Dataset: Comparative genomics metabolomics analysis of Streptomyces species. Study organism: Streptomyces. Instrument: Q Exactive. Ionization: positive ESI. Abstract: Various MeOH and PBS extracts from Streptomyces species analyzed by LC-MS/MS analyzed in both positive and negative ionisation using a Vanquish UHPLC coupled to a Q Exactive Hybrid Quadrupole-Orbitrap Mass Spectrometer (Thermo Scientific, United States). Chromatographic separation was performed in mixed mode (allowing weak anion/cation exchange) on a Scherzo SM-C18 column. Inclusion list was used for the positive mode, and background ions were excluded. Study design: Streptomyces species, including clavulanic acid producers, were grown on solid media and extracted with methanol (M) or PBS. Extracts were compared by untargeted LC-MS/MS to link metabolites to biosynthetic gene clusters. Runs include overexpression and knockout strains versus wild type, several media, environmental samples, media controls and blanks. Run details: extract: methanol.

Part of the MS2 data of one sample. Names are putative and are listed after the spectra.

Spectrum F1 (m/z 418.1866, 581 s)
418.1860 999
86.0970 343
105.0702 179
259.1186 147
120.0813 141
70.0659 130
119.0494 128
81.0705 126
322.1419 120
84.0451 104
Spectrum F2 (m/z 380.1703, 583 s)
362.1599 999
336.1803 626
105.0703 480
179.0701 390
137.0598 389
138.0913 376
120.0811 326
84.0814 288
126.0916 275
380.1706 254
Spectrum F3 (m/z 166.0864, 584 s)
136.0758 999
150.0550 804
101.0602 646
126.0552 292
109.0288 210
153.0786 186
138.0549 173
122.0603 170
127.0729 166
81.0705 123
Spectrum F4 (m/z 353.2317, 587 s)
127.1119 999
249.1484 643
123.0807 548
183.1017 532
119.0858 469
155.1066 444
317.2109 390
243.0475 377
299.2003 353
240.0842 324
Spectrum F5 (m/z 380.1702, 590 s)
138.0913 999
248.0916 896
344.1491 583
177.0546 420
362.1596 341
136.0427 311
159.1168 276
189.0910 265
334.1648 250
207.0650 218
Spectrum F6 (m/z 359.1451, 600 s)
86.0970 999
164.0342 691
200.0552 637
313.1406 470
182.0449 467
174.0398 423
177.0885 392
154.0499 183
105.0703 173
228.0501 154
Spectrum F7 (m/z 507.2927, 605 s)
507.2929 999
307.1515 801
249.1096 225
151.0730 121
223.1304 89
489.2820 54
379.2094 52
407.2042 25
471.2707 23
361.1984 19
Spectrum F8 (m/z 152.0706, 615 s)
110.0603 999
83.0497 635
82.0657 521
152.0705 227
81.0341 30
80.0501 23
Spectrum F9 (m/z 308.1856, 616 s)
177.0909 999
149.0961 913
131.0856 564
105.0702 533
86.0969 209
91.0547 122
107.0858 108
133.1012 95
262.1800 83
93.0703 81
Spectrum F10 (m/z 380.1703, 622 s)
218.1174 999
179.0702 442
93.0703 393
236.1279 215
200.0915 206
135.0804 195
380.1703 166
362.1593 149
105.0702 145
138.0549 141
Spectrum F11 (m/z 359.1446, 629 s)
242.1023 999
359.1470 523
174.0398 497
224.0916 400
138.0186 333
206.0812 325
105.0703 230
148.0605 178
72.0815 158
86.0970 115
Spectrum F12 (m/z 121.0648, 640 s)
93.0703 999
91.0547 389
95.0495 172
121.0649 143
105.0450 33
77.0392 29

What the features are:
F1 (418.1866): Ion formula probably C22H28NO7+.
Assigned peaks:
- 70.0659 C4H8N+
- 81.0705 C6H9+
- 84.0451 C4H6NO+
- 86.0970 C5H12N+
- 105.0702 C8H9+
- 119.0494 C8H7O+
- 120.0813 C8H10N+
- 259.1186 C12H19O6+ (loss of C10H9NO)
- 322.1419 C17H22O6+•
- 418.1860 C22H28NO7+ (precursor)
Ranked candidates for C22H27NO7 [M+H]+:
- Tirandamycin A, CC(C=CC(O)=C1C(=O)CNC1=O)=CC(C)C1OC2(C)OC(C(=O)C3OC32C)C1C (0.20)
- CC(C)C12OC1C1OC13C1(C)CCC4=C(COC4=O)C1CC1OC13C2OC(=O)CN (0.04)
- none of these (0.76)
F2 (380.1703): Composition C19H26NO7+; not identified further.
Assigned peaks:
- 84.0814 C5H10N+
- 105.0703 C8H9+
- 120.0811 C8H10N+
- 126.0916 C7H12NO+
- 137.0598 C8H9O2+
- 138.0913 C8H12NO+
- 179.0701 C10H11O3+
- 336.1803 C18H26NO5+ (loss of CO2)
- 362.1599 C19H24NO6+ (loss of H2O)
- 380.1706 C19H26NO7+ (precursor)
F3 (166.0864): Composition C9H12NO2+; not identified further.
Assigned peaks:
- 81.0705 C6H9+ (loss of C3H3NO2)
- 101.0602 C5H9O2+ (loss of C4H3N)
- 109.0288 C6H5O2+ (loss of C3H7N)
- 122.0603 C7H8NO+ (loss of C2H4O)
- 126.0552 C6H8NO2+ (loss of C3H4)
- 136.0758 C8H10NO+ (loss of CH2O)
- 138.0549 C7H8NO2+ (loss of C2H4)
- 150.0550 C8H8NO2+ (loss of CH4)
- 153.0786 C8H11NO2+•
F4 (353.2317): Composition C20H33O5+; not identified further.
Assigned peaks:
- 119.0858 C9H11+
- 123.0807 C8H11O+
- 127.1119 C8H15O+
- 155.1066 C9H15O2+ (loss of C11H18O3)
- 183.1017 C10H15O3+ (loss of C10H18O2)
- 249.1484 C15H21O3+ (loss of C5H12O2)
- 299.2003 C20H27O2+ (loss of 3 H2O)
- 317.2109 C20H29O3+ (loss of 2 H2O)
F5 (380.1702): C19H26NO7+; most likely C19H25NO7 as [M+H]+. No structure assigned.
Assigned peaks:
- 138.0913 C8H12NO+
- 159.1168 C12H15+
- 177.0546 C10H9O3+
- 189.0910 C12H13O2+ (loss of C7H13NO5)
- 207.0650 C11H11O4+ (loss of C8H15NO3)
- 248.0916 C13H14NO4+ (loss of C6H12O3)
- 334.1648 C18H24NO5+ (loss of CH2O2)
- 344.1491 C19H22NO5+ (loss of 2 H2O)
- 362.1596 C19H24NO6+ (loss of H2O)
F6 (359.1451): C15H23N2O8+; most likely C15H22N2O8 as [M+H]+. No structure assigned.
Assigned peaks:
- 86.0970 C5H12N+
- 105.0703 C8H9+
- 154.0499 C7H8NO3+
- 164.0342 C8H6NO3+ (loss of C7H17NO5)
- 174.0398 C6H8NO5+ (loss of C9H15NO3)
- 182.0449 C8H8NO4+ (loss of C7H15NO4)
- 200.0552 C8H10NO5+ (loss of C7H13NO3)
- 228.0501 C9H10NO6+ (loss of C6H13NO2)
- 313.1406 C14H21N2O6+ (loss of CH2O2)
F7 (507.2927): C26H44NaO8+; most likely C26H44O8 as [M+Na]+. No structure assigned.
Assigned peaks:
- 151.0730 C7H12NaO2+
- 223.1304 C11H20NaO3+
- 249.1096 C12H18NaO4+
- 307.1515 C15H24NaO5+
- 379.2094 C19H32NaO6+ (loss of C7H12O2)
- 489.2820 C26H42NaO7+ (loss of H2O)
- 507.2929 C26H44NaO8+ (precursor)
F8 (152.0706): Composition C8H10NO2+; not identified further. Class: Furans.
Assigned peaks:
- 82.0657 C5H8N+ (loss of C3H2O2)
- 83.0497 C5H7O+ (loss of C3H3NO)
- 110.0603 C6H8NO+ (loss of C2H2O)
- 152.0705 C8H10NO2+ (precursor)
F9 (308.1856): Neutral formula C17H25NO4 ([M+H]+); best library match C-7-methyl substituted CFA-Ile, SMILES CCC(C)C(NC(=O)C1=CC(C)CC2C(=O)CCC12)C(=O)O. Regioisomers cannot be ruled out by MS2.
Assigned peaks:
- 86.0969 C5H12N+
- 91.0547 C7H7+
- 93.0703 C7H9+
- 105.0702 C8H9+
- 107.0858 C8H11+
- 131.0856 C10H11+ (loss of C7H15NO4)
- 133.1012 C10H13+ (loss of C7H13NO4)
- 149.0961 C10H13O+ (loss of C7H13NO3)
- 177.0909 C11H13O2+ (loss of C6H13NO2)
- 262.1800 C16H24NO2+ (loss of CH2O2)
F10 (380.1703): C19H26NO7+; most likely C19H25NO7 as [M+H]+. No structure assigned.
Assigned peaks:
- 93.0703 C7H9+
- 105.0702 C8H9+
- 135.0804 C9H11O+
- 138.0549 C7H8NO2+
- 179.0702 C10H11O3+
- 200.0915 C9H14NO4+ (loss of C10H12O3)
- 218.1174 C13H16NO2+ (loss of C6H10O5)
- 236.1279 C13H18NO3+ (loss of C6H8O4)
- 362.1593 C19H24NO6+ (loss of H2O)
- 380.1703 C19H26NO7+ (precursor)
F11 (359.1446): Ion formula probably C15H23N2O8+.
Assigned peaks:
- 72.0815 C4H10N+
- 86.0970 C5H12N+
- 105.0703 C8H9+
- 138.0186 C6H4NO3+
- 148.0605 C5H10NO4+
- 174.0398 C6H8NO5+ (loss of C9H15NO3)
- 206.0812 C11H12NO3+ (loss of C4H11NO5)
- 224.0916 C11H14NO4+ (loss of C4H9NO4)
- 242.1023 C11H16NO5+ (loss of C4H7NO3)
- 359.1470 C15H23N2O8+ (precursor)
F12 (121.0648): Composition C8H9O+; not identified further. Class: Benzene and substituted derivatives.
Assigned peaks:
- 91.0547 C7H7+ (loss of CH2O)
- 93.0703 C7H9+ (loss of CO)
- 95.0495 C6H7O+ (loss of C2H2)
- 121.0649 C8H9O+ (precursor)
